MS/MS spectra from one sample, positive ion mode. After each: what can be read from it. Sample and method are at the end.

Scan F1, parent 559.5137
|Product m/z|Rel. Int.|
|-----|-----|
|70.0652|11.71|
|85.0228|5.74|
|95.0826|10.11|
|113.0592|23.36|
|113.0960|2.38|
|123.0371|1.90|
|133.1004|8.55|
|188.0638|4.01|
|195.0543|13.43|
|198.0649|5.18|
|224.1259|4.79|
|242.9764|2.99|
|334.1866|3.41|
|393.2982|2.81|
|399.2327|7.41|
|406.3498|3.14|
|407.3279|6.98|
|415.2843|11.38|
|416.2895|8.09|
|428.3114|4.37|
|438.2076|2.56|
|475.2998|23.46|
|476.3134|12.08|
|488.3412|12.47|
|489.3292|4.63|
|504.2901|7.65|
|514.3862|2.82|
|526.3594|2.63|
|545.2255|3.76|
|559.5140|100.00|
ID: Not annotated. It comes off at 261 s.

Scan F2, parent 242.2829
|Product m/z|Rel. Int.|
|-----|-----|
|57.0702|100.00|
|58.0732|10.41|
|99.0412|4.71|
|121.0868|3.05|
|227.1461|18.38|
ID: The ion is C16H36N+. Likely class: Organonitrogen compounds. It comes off at 237 s.
Annotated peaks: 57.0702: C4H9+ (loss of C12H27N)

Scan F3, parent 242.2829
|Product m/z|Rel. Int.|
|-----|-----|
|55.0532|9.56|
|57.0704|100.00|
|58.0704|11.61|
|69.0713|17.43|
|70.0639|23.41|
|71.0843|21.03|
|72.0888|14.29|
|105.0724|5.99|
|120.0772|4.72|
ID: The ion is C16H36N+. Likely class: Organonitrogen compounds. It comes off at 229 s.
Annotated peaks: 55.0532: C4H7+ (loss of C12H29N); 57.0704: C4H9+ (loss of C12H27N); 69.0713: C5H9+ (loss of C11H27N); 71.0843: C5H11+ (loss of C11H25N)

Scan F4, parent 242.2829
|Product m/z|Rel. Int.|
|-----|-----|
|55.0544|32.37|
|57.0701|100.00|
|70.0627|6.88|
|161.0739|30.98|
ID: The ion is C16H36N+. Likely class: Organonitrogen compounds. It comes off at 246 s.
Annotated peaks: 55.0544: C4H7+ (loss of C12H29N); 57.0701: C4H9+ (loss of C12H27N)

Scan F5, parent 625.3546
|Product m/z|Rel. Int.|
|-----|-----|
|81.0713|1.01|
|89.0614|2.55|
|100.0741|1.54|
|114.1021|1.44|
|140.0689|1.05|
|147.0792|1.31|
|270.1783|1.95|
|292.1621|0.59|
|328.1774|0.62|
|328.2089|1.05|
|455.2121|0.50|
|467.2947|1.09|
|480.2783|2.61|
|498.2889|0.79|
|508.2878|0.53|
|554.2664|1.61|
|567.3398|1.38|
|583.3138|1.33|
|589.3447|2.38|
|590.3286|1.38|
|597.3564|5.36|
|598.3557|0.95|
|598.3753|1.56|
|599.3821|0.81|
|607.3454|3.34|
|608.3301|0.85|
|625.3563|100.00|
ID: Best formula C38H45FN4O3 as [M+H]+; not identified further. It comes off at 230 s.
Annotated peaks: 81.0713: C6H9+; 114.1021: C5H12N3+; 270.1783: C13H24N3O3+; 292.1621: C15H22N3O3+; 328.2089: C21H27FNO+; 455.2121: C29H28FN2O2+ (loss of C9H18N2O); 480.2783: C32H35FN3+ (loss of C6H11NO3); 567.3398: C37H44FN2O2+ (loss of CH2N2O); 589.3447: C38H45N4O2+ (loss of HFO); 597.3564: C37H46FN4O2+ (loss of CO); 607.3454: C38H44FN4O2+ (loss of H2O); 608.3301: C38H43FN3O3+ (loss of NH3); 625.3563: C38H46FN4O3+ precursor

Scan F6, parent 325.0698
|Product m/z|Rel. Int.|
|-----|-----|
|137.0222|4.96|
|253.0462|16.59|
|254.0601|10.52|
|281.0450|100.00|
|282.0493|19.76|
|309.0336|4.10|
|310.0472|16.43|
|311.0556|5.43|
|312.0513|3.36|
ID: Sterigmatocystin, C18H12O6, [M+H]+, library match (level 2). SMILES COc1cc2c(c3oc4cccc(O)c4c(=O)c13)C1C=COC1O2. Belongs to Phenylpropanoids and polyketides > Sterigmatocystins. It comes off at 198 s.
Annotated peaks: 253.0462: C15H9O4+ (loss of C3H4O2); 281.0450: C16H9O5+ (loss of C2H4O)

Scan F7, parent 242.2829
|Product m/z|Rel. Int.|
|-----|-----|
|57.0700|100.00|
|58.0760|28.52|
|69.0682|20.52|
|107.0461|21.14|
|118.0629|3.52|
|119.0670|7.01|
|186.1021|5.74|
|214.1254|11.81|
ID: The ion is C16H36N+. Likely class: Organonitrogen compounds. It comes off at 245 s.
Annotated peaks: 57.0700: C4H9+ (loss of C12H27N); 69.0682: C5H9+ (loss of C11H27N)

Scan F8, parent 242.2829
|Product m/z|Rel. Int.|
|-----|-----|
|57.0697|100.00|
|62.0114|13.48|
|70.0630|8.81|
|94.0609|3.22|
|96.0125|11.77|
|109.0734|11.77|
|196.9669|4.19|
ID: The ion is C16H36N+. Likely class: Organonitrogen compounds. It comes off at 251 s.
Annotated peaks: 57.0697: C4H9+ (loss of C12H27N)

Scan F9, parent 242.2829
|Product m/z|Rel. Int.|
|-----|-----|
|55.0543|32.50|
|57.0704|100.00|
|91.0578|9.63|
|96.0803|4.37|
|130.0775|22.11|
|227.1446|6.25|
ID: The ion is C16H36N+. Likely class: Organonitrogen compounds. It comes off at 241 s.
Annotated peaks: 55.0543: C4H7+ (loss of C12H29N); 57.0704: C4H9+ (loss of C12H27N)

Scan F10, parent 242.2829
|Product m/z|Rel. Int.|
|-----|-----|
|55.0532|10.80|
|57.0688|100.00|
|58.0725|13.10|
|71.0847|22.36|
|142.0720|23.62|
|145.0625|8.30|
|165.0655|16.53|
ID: The ion is C16H36N+. Likely class: Organonitrogen compounds. It comes off at 242 s.
Annotated peaks: 55.0532: C4H7+ (loss of C12H29N); 57.0688: C4H9+ (loss of C12H27N); 71.0847: C5H11+ (loss of C11H25N)

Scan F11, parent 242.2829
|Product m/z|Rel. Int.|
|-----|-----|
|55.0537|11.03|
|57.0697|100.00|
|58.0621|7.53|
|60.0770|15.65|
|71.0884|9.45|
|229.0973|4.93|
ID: The ion is C16H36N+. Likely class: Organonitrogen compounds. It comes off at 227 s.
Annotated peaks: 55.0537: C4H7+ (loss of C12H29N); 57.0697: C4H9+ (loss of C12H27N)

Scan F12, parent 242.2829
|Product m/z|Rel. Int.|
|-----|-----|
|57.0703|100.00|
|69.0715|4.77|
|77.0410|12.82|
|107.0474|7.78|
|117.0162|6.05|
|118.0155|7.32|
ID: The ion is C16H36N+. Likely class: Organonitrogen compounds. It comes off at 240 s.
Annotated peaks: 57.0703: C4H9+ (loss of C12H27N); 69.0715: C5H9+ (loss of C11H27N)

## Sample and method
Organisms in the study include: Scopulariopsis sp, Beauveria sp.
Instrument: 6545 Quadrupole Time-of-Flight
Strain: CMB-F333
Extract: ethyl acetate
Material: fungal culture extract
Project: FISH LIBRARY Lipodepsipeptides
